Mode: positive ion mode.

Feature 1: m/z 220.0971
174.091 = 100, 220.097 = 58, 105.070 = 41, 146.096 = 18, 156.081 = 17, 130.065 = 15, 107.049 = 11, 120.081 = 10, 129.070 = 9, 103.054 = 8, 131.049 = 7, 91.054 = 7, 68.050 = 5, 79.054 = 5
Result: The ion is C12H14NO3+. Estimated probability 0.99. tR 171 s.
Peak formulas, by exact mass: 68.050: C4H6N+ | 79.054: C6H7+ | 91.054: C7H7+ | 103.054: C8H7+ | 105.070: C8H9+ | 107.049: C7H7O+ | 120.081: C8H10N+ | 129.070: C10H9+ (C2H5NO3 lost) | 130.065: C9H8N+ (C3H6O3 lost) | 131.049: C9H7O+ (C3H7NO2 lost) | 146.096: C10H12N+ (C2H2O3 lost) | 156.081: C11H10N+ (CH2O2 + H2O lost) | 174.091: C11H12NO+ (CH2O2 lost) | 220.097: C12H14NO3+ precursor

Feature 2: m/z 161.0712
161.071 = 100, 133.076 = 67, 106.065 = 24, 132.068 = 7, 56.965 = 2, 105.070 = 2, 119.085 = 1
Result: Likely formula C9H8N2O ([M+H]+, ion C9H9N2O+). Estimated probability 1.00. tR 177 s.
Peak formulas, by exact mass: 106.065: C7H8N+ (C2HNO lost) | 132.068: C8H8N2+• | 133.076: C8H9N2+ (CO lost) | 161.071: C9H9N2O+ precursor
Ranked candidates for C9H8N2O [M+H]+: N-(1H-indol-3-yl)formamide, O=CNc1c[nH]c2ccccc12, p=0.20 | 4-(1,3-oxazol-5-yl)aniline, Nc1ccc(-c2cnco2)cc1, p=0.04 | other, p=0.76

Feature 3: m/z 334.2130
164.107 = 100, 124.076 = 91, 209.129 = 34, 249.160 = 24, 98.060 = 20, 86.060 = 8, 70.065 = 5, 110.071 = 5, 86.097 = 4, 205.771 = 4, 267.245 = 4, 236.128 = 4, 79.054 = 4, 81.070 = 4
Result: Likely formula C18H27N3O3 ([M+H]+, ion C18H28N3O3+). Estimated probability 0.92. tR 177 s.
Peak formulas, by exact mass: 70.065: C4H8N+ | 86.060: C4H8NO+ | 86.097: C5H12N+ | 98.060: C5H8NO+ | 110.071: C5H8N3+ | 124.076: C7H10NO+ | 164.107: C10H14NO+ | 209.129: C11H17N2O2+ | 249.160: C14H21N2O2+ (C4H7NO lost)
Ranked candidates for C18H27N3O3 [M+H]+: O=C1CCCN1C=CCC(CCN1CCCC1=O)N1CCCC1=O (in silico), p=0.07 | O=C1CCCN1C1CC(N2CCCC2=O)CC(N2CCCC2=O)C1 (in silico), p=0.03 | other, p=0.90

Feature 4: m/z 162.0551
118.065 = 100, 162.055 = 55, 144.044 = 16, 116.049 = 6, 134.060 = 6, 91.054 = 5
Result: C9H7NO2, seen as [M+H]+. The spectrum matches Indole-3-carboxylic acid, O=C(O)c1c[nH]c2ccccc12 (MSI level 2). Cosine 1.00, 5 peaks. tR 179 s.
Peak formulas, by exact mass: 91.054: C7H7+ (C2HNO2 lost) | 116.049: C8H6N+ (CH2O2 lost) | 118.065: C8H8N+ (CO2 lost) | 134.060: C8H8NO+ (CO lost) | 144.044: C9H6NO+ (H2O lost) | 162.055: C9H8NO2+ precursor

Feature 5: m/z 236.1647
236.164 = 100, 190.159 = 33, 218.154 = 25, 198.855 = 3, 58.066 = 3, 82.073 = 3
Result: The ion is C14H22NO2+. Estimated probability 0.99. tR 181 s.
Peak formulas, by exact mass: 58.066: C3H8N+ | 190.159: C13H20N+ (CH2O2 lost) | 218.154: C14H20NO+ (H2O lost) | 236.164: C14H22NO2+ precursor

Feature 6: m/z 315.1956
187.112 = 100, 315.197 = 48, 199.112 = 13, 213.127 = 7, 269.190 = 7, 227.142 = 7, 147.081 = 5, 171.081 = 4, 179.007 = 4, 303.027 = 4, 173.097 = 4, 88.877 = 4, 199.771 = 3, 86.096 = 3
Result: [M+H]+, C20H26O3, CC(C)c1ccc2c(c1)C(=O)CC1C(C)(C(=O)O)CCCC21C, 1,4a-dimethyl-9-oxo-7-propan-2-yl-3,4,10,10a-tetrahydro-2H-phenanthrene-1-carboxylic acid [level 2]. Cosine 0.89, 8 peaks. tR 182 s.
Peak formulas, by exact mass: 147.081: C10H11O+ | 171.081: C12H11O+ | 173.097: C12H13O+ | 187.112: C13H15O+ | 199.112: C14H15O+ | 213.127: C15H17O+ | 269.190: C19H25O+ (CH2O2 lost) | 315.197: C20H27O3+ precursor

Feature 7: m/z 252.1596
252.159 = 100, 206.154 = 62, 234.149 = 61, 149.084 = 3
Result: Likely formula C14H21NO3 ([M+H]+, ion C14H22NO3+). Estimated probability 0.93. tR 183 s.
Peak formulas, by exact mass: 206.154: C13H20NO+ (CH2O2 lost) | 234.149: C14H20NO2+ (H2O lost) | 252.159: C14H22NO3+ precursor
Ranked candidates for C14H21NO3 [M+H]+: CC(C)CC(NCCc1ccc(O)cc1)C(=O)O, p=0.10 | 8-(5-hydroxy-6-methyl-2-pyridinyl)octanoic acid, Cc1nc(CCCCCCCC(=O)O)ccc1O, p=0.06 | 2-[(2-hydroxy-2-phenylethyl)amino]-4-methylpentanoic acid, CC(C)CC(NCC(O)c1ccccc1)C(=O)O, p=0.05 | other, p=0.79

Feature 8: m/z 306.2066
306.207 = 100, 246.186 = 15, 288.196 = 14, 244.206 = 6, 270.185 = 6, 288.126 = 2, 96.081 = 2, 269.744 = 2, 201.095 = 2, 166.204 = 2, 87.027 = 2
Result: The ion is C18H28NO3+. Estimated probability 1.00. tR 189 s.
Peak formulas, by exact mass: 96.081: C6H10N+ | 244.206: C17H26N+ (CH2O3 lost) | 246.186: C16H24NO+ (C2H4O2 lost) | 270.185: C18H24NO+ (2 H2O lost) | 288.196: C18H26NO2+ (H2O lost) | 306.207: C18H28NO3+ precursor

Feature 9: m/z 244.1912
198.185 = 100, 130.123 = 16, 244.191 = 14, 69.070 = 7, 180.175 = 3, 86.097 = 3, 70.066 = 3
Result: Likely formula C13H25NO3 ([M+H]+, ion C13H26NO3+). Likely class: Carboxylic acids and derivatives. Estimated probability 0.99. tR 191 s.
Peak formulas, by exact mass: 69.070: C5H9+ | 130.123: C7H16NO+ | 198.185: C12H24NO+ (CH2O2 lost) | 244.191: C13H26NO3+ precursor

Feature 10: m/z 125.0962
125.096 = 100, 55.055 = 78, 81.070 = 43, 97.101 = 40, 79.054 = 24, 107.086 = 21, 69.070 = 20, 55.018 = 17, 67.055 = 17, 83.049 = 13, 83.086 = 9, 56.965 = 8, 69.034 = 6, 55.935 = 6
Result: The ion is C8H13O+. Possibly formed in the source. Estimated probability 1.00. tR 196 s.
Peak formulas, by exact mass: 55.018: C3H3O+ (C5H10 lost) | 55.055: C4H7+ (C4H6O lost) | 67.055: C5H7+ (C3H6O lost) | 69.034: C4H5O+ (C4H8 lost) | 69.070: C5H9+ (C3H4O lost) | 79.054: C6H7+ (C2H6O lost) | 81.070: C6H9+ (C2H4O lost) | 83.049: C5H7O+ (C3H6 lost) | 83.086: C6H11+ (C2H2O lost) | 97.101: C7H13+ (CO lost) | 107.086: C8H11+ (H2O lost) | 125.096: C8H13O+ precursor

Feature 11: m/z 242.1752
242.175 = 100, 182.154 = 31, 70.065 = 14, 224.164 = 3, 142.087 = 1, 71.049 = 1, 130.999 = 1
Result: Likely formula C13H23NO3 ([M+H]+, ion C13H24NO3+). Estimated probability 0.76. tR 205 s.
Peak formulas, by exact mass: 70.065: C4H8N+ | 142.087: C7H12NO2+ | 182.154: C11H20NO+ (C2H4O2 lost) | 224.164: C13H22NO2+ (H2O lost) | 242.175: C13H24NO3+ precursor

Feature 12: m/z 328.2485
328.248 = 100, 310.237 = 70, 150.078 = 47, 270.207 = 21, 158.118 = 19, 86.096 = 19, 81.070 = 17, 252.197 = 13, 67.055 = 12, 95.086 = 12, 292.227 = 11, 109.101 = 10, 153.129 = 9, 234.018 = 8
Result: The ion is C18H34NO4+. Estimated probability 0.96. tR 205 s.
Peak formulas, by exact mass: 67.055: C5H7+ | 81.070: C6H9+ | 86.096: C5H12N+ | 95.086: C7H11+ | 109.101: C8H13+ | 158.118: C8H16NO2+ | 292.227: C18H30NO2+ (2 H2O lost) | 310.237: C18H32NO3+ (H2O lost) | 328.248: C18H34NO4+ precursor

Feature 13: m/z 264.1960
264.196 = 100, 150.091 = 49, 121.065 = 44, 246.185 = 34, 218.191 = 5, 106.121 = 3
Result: Likely formula C16H25NO2 ([M+H]+, ion C16H26NO2+). Likely class: Phenol ethers. Estimated probability 0.94. tR 208 s.
Peak formulas, by exact mass: 121.065: C8H9O+ | 150.091: C9H12NO+ | 246.185: C16H24NO+ (H2O lost) | 264.196: C16H26NO2+ precursor
Ranked candidates for C16H25NO2 [M+H]+: N-Desmethylvenlafaxine, CNCC(c1ccc(OC)cc1)C1(O)CCCCC1, p=0.27 | other, p=0.73

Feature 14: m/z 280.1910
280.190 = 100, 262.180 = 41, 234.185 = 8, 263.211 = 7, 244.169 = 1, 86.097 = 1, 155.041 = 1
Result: Likely formula C16H25NO3 ([M+H]+, ion C16H26NO3+). Estimated probability 0.94. tR 209 s.
Peak formulas, by exact mass: 234.185: C15H24NO+ (CH2O2 lost) | 262.180: C16H24NO2+ (H2O lost) | 280.190: C16H26NO3+ precursor

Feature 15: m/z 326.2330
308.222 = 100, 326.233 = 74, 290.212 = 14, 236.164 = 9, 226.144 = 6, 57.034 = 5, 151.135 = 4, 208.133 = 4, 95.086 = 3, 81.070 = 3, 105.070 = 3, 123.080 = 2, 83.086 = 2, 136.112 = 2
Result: Likely formula C18H31NO4 ([M+H]+, ion C18H32NO4+). Estimated probability 0.83. tR 210 s.
Peak formulas, by exact mass: 57.034: C3H5O+ | 226.144: C12H20NO3+ | 236.164: C14H22NO2+ (C4H10O2 lost) | 290.212: C18H28NO2+ (2 H2O lost) | 308.222: C18H30NO3+ (H2O lost) | 326.233: C18H32NO4+ precursor
Ranked candidates for C18H31NO4 [M+H]+: O=C1CCCC=C1CCCCCCCC1NC(CO)C(O)C1O, p=0.12 | 8-[3-(7-carboxyheptyl)-1H-azirin-2-yl]octanoic acid, O=C(O)CCCCCCCC1=C(CCCCCCCC(=O)O)N1, p=0.05 | 10-Nitrolinoleic acid, CCCCCC=CCC(=CCCCCCCCC(=O)O)[N+](=O)[O-], p=0.03 | 3-amino-5,7-dihydroxyoctadeca-8,10,12-trienoic acid, CCCCCC=CC=CC=CC(O)CC(O)CC(N)CC(=O)O, p=0.03 | other, p=0.77

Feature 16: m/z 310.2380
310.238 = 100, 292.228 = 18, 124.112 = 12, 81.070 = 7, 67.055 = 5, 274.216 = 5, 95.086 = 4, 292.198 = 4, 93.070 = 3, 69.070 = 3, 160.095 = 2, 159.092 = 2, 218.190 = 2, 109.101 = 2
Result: The ion is C18H32NO3+. Estimated probability 1.00. tR 211 s.
Peak formulas, by exact mass: 67.055: C5H7+ | 69.070: C5H9+ | 81.070: C6H9+ | 93.070: C7H9+ | 95.086: C7H11+ | 109.101: C8H13+ | 124.112: C8H14N+ | 218.190: C15H24N+ (C3H8O3 lost) | 274.216: C18H28NO+ (2 H2O lost) | 292.228: C18H30NO2+ (H2O lost) | 310.238: C18H32NO3+ precursor

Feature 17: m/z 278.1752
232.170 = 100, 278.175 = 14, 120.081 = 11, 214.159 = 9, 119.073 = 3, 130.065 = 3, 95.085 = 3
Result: Likely formula C16H23NO3 ([M+H]+, ion C16H24NO3+). Likely class: Carboxylic acids and derivatives. Estimated probability 0.99. tR 216 s.
Peak formulas, by exact mass: 120.081: C8H10N+ | 214.159: C15H20N+ (CH2O2 + H2O lost) | 232.170: C15H22NO+ (CH2O2 lost) | 278.175: C16H24NO3+ precursor
Ranked candidates for C16H23NO3 [M+H]+: CCCCCC(=O)CNC(Cc1ccccc1)C(=O)O (in silico), p=0.18 | other, p=0.82

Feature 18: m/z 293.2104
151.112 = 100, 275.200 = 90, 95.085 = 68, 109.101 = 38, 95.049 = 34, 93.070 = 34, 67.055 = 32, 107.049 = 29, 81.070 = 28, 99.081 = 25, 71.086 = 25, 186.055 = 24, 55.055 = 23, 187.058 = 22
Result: No confident match or formula. tR 221 s.

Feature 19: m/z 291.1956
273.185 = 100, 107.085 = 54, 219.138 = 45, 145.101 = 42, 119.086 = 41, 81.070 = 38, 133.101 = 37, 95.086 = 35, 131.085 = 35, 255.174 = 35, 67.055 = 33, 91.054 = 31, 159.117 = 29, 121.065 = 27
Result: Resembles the [M+H-2H2O]+ spectrum of FA 18:2;O3 (m/z 293.2111); the precursor differs by -H2. That gives C18H27O3+. The scaffold is a hypothesis. tR 221 s.
Peak formulas, by exact mass: 67.055: C5H7+ | 81.070: C6H9+ | 91.054: C7H7+ | 95.086: C7H11+ | 107.085: C8H11+ | 119.086: C9H11+ | 121.065: C8H9O+ | 131.085: C10H11+ | 133.101: C10H13+ | 145.101: C11H13+ | 159.117: C12H15+ | 255.174: C18H23O+ (2 H2O lost) | 273.185: C18H25O2+ (H2O lost)

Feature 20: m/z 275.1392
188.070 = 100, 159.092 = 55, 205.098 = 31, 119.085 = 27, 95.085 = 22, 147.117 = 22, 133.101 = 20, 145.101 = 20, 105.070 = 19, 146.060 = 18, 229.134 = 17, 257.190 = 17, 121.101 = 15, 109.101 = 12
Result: Likely formula C15H18N2O3 ([M+H]+, ion C15H19N2O3+). Estimated probability 0.97. tR 224 s.
Peak formulas, by exact mass: 95.085: C7H11+ | 105.070: C8H9+ | 109.101: C8H13+ | 119.085: C9H11+ | 121.101: C9H13+ | 133.101: C10H13+ | 145.101: C11H13+ | 146.060: C9H8NO+ | 147.117: C11H15+ | 159.092: C10H11N2+ | 188.070: C11H10NO2+ (C4H9NO lost) | 205.098: C11H13N2O2+ (C4H6O lost) | 229.134: C14H17N2O+ (CH2O2 lost)
Ranked candidates for C15H18N2O3 [M+H]+: C4:0 N-Acyl Tryptophan, CCCC(=O)NC(Cc1c[nH]c2ccccc12)C(=O)O (in silico), p=0.12 | 3-(1H-indol-3-yl)-2-(2-methylpropanamido)propanoic acid, CC(C)C(=O)NC(Cc1c[nH]c2ccccc12)C(=O)O, p=0.05 | other, p=0.83

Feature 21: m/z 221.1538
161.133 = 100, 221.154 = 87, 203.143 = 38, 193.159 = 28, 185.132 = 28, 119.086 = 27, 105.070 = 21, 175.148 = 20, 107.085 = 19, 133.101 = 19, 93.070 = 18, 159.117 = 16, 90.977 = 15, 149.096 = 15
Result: Likely formula C14H20O2 ([M+H]+, ion C14H21O2+). Estimated probability 0.83. tR 225 s.
Peak formulas, by exact mass: 93.070: C7H9+ | 105.070: C8H9+ | 107.085: C8H11+ | 119.086: C9H11+ | 133.101: C10H13+ (C4H8O2 lost) | 149.096: C10H13O+ (C4H8O lost) | 159.117: C12H15+ (C2H6O2 lost) | 161.133: C12H17+ (C2H4O2 lost) | 175.148: C13H19+ (CH2O2 lost) | 185.132: C14H17+ (2 H2O lost) | 193.159: C13H21O+ (CO lost) | 203.143: C14H19O+ (H2O lost) | 221.154: C14H21O2+ precursor

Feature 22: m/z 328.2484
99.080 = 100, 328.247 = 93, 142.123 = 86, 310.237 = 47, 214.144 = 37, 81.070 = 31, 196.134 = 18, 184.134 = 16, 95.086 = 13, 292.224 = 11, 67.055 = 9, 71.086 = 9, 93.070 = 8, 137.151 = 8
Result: The ion is C18H34NO4+. Estimated probability 0.97. tR 229 s.
Peak formulas, by exact mass: 67.055: C5H7+ | 71.086: C5H11+ | 81.070: C6H9+ | 93.070: C7H9+ | 95.086: C7H11+ | 99.080: C6H11O+ | 142.123: C8H16NO+ | 184.134: C10H18NO2+ | 196.134: C11H18NO2+ | 214.144: C11H20NO3+ | 310.237: C18H32NO3+ (H2O lost) | 328.247: C18H34NO4+ precursor

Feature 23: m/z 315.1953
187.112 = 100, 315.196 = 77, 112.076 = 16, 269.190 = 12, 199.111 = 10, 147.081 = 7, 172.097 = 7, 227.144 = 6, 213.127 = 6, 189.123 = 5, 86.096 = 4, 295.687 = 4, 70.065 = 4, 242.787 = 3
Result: Likely formula C20H26O3 ([M+H]+, ion C20H27O3+). Estimated probability 0.92. tR 233 s.
Peak formulas, by exact mass: 147.081: C10H11O+ | 187.112: C13H15O+ | 199.111: C14H15O+ | 213.127: C15H17O+ | 227.144: C16H19O+ (C4H8O2 lost) | 269.190: C19H25O+ (CH2O2 lost) | 315.196: C20H27O3+ precursor
Ranked candidates for C20H26O3 [M+H]+: CC(C)c1ccc2c(c1)C(=O)CC1C(C)(C(=O)O)CCCC21C, p=0.30 | CC(C)c1ccc2c(c1)C(=O)CC1C(C)(OC=O)CCCC21C, p=0.09 | CC(C)c1cc2c(cc1O)C1(C)CCCC3(C)C(=O)OC(C2)C31, p=0.05 | CC(C)c1ccc2c(c1)C(=O)CC1(C)C(C(=O)O)CCCC21C, p=0.04 | other, p=0.52

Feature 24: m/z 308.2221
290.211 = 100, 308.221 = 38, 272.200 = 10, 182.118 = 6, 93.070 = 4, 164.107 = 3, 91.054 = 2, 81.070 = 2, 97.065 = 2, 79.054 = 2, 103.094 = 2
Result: The ion is C18H30NO3+. Estimated probability 1.00. tR 236 s.
Peak formulas, by exact mass: 93.070: C7H9+ | 182.118: C10H16NO2+ | 272.200: C18H26NO+ (2 H2O lost) | 290.211: C18H28NO2+ (H2O lost) | 308.221: C18H30NO3+ precursor
Ranked candidates for C18H29NO3 [M+H]+: O=C(O)CC1(CN2CC3(CCCCC3)CC2=O)CCCCC1, p=0.18 | other, p=0.82

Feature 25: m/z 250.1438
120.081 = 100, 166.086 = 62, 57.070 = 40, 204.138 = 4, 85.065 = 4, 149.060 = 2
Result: The ion is C14H20NO3+. Estimated probability 1.00. tR 239 s.
Peak formulas, by exact mass: 57.070: C4H9+ | 120.081: C8H10N+ | 166.086: C9H12NO2+ (C5H8O lost) | 204.138: C13H18NO+ (CH2O2 lost)

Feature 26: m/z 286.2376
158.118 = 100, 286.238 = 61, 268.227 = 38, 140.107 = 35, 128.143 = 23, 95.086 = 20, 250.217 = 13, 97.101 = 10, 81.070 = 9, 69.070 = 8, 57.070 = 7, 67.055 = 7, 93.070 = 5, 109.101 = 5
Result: The ion is C16H32NO3+. Estimated probability 0.99. tR 245 s.
Peak formulas, by exact mass: 57.070: C4H9+ | 67.055: C5H7+ | 69.070: C5H9+ | 81.070: C6H9+ | 93.070: C7H9+ | 95.086: C7H11+ | 97.101: C7H13+ | 109.101: C8H13+ | 128.143: C8H18N+ | 140.107: C8H14NO+ | 158.118: C8H16NO2+ | 250.217: C16H28NO+ (2 H2O lost) | 268.227: C16H30NO2+ (H2O lost) | 286.238: C16H32NO3+ precursor

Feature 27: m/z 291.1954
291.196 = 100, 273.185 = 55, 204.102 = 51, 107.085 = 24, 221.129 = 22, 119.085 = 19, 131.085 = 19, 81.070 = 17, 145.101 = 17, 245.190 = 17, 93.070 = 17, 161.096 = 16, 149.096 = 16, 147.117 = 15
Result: The ion is C18H27O3+. Estimated probability 1.00. tR 246 s.
Peak formulas, by exact mass: 81.070: C6H9+ | 93.070: C7H9+ | 107.085: C8H11+ | 119.085: C9H11+ | 131.085: C10H11+ | 145.101: C11H13+ | 147.117: C11H15+ | 149.096: C10H13O+ | 161.096: C11H13O+ | 245.190: C17H25O+ (CH2O2 lost) | 273.185: C18H25O2+ (H2O lost) | 291.196: C18H27O3+ precursor
Ranked candidates: Ecklonialactone A, CCC1OC(=O)CCCCC=CCC=CC2C1CC1OC12 as [M+H]+, p=0.06 | 9-J1-PhytoP, CCC1C(=O)C=CC1C=CC(O)CCCCCCCC(=O)O as [M+H-H2O]+, p=0.04 | other, p=0.90

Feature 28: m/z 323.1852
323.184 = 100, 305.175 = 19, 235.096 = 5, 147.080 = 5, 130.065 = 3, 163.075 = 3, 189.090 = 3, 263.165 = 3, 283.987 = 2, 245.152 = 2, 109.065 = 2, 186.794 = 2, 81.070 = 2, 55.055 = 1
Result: Likely formula C18H26O5 ([M+H]+, ion C18H27O5+). Estimated probability 0.81. tR 247 s.
Peak formulas, by exact mass: 55.055: C4H7+ | 81.070: C6H9+ | 109.065: C7H9O+ | 147.080: C10H11O+ | 163.075: C10H11O2+ | 235.096: C13H15O4+ (C5H12O lost) | 263.165: C16H23O3+ (C2H4O2 lost) | 305.175: C18H25O4+ (H2O lost) | 323.184: C18H27O5+ precursor

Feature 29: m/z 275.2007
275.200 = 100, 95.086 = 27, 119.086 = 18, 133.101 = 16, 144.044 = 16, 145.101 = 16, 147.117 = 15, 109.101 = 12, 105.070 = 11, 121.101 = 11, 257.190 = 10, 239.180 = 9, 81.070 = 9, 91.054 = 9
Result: The ion is C18H27O2+. Estimated probability 1.00. tR 248 s.
Peak formulas, by exact mass: 81.070: C6H9+ | 91.054: C7H7+ | 95.086: C7H11+ | 105.070: C8H9+ | 109.101: C8H13+ | 119.086: C9H11+ | 121.101: C9H13+ | 133.101: C10H13+ | 145.101: C11H13+ | 147.117: C11H15+ | 239.180: C18H23+ (2 H2O lost) | 257.190: C18H25O+ (H2O lost) | 275.200: C18H27O2+ precursor

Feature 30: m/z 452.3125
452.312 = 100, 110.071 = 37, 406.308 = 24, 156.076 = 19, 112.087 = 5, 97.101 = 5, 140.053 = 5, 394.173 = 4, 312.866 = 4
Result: Likely formula C24H41N3O5 ([M+H]+, ion C24H42N3O5+). Estimated probability 0.92. tR 251 s.
Peak formulas, by exact mass: 97.101: C7H13+ | 110.071: C5H8N3+ | 112.087: C5H10N3+ | 156.076: C6H10N3O2+ | 452.312: C24H42N3O5+ precursor
Ranked candidates for C24H41N3O5 [M+H]+: O=C(O)CCCCCCCCCCCCCCCCC(=O)NC(Cc1cnc[nH]1)C(=O)O (in silico), p=0.12 | O=C(CCCCCCCC1OC1CCCCCCCCO)NC(Cc1cnc[nH]1)C(=O)O (in silico), p=0.04 | other, p=0.84

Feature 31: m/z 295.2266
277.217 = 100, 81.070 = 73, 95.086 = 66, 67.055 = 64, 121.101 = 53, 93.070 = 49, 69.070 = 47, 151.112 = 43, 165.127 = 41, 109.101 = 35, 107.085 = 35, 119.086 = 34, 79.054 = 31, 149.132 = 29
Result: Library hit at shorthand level: FA 18:3;O | C18H30O3 | [M+H]+. The places of the oxygens and of any double bond are not determined. tR 252 s.
Peak formulas, by exact mass: 67.055: C5H7+ | 69.070: C5H9+ | 79.054: C6H7+ | 81.070: C6H9+ | 93.070: C7H9+ | 95.086: C7H11+ | 107.085: C8H11+ | 109.101: C8H13+ | 119.086: C9H11+ | 121.101: C9H13+ | 149.132: C11H17+ | 151.112: C10H15O+ | 165.127: C11H17O+ | 277.217: C18H29O2+ (H2O lost)

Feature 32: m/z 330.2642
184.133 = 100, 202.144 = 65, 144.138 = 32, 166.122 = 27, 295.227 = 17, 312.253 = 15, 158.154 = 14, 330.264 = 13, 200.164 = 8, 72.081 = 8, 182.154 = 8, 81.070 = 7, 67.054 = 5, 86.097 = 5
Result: The ion is C18H36NO4+. Estimated probability 0.98. tR 253 s.
Peak formulas, by exact mass: 67.054: C5H7+ | 72.081: C4H10N+ | 81.070: C6H9+ | 86.097: C5H12N+ | 144.138: C8H18NO+ | 158.154: C9H20NO+ | 166.122: C10H16NO+ | 182.154: C11H20NO+ | 184.133: C10H18NO2+ | 200.164: C11H22NO2+ | 202.144: C10H20NO3+ | 295.227: C18H31O3+ (H2O + NH3 lost) | 312.253: C18H34NO3+ (H2O lost) | 330.264: C18H36NO4+ precursor

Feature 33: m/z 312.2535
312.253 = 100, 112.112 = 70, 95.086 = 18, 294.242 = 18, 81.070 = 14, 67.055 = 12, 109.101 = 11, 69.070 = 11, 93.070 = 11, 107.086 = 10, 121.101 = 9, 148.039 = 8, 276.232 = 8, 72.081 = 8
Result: The ion is C18H34NO3+. Estimated probability 0.98. tR 255 s.
Peak formulas, by exact mass: 67.055: C5H7+ | 69.070: C5H9+ | 72.081: C4H10N+ | 81.070: C6H9+ | 93.070: C7H9+ | 95.086: C7H11+ | 107.086: C8H11+ | 109.101: C8H13+ | 112.112: C7H14N+ | 121.101: C9H13+ | 276.232: C18H30NO+ (2 H2O lost) | 294.242: C18H32NO2+ (H2O lost) | 312.253: C18H34NO3+ precursor

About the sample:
Source given for the study: environmental samples
Mass spectrometer: Q Exactive
Method: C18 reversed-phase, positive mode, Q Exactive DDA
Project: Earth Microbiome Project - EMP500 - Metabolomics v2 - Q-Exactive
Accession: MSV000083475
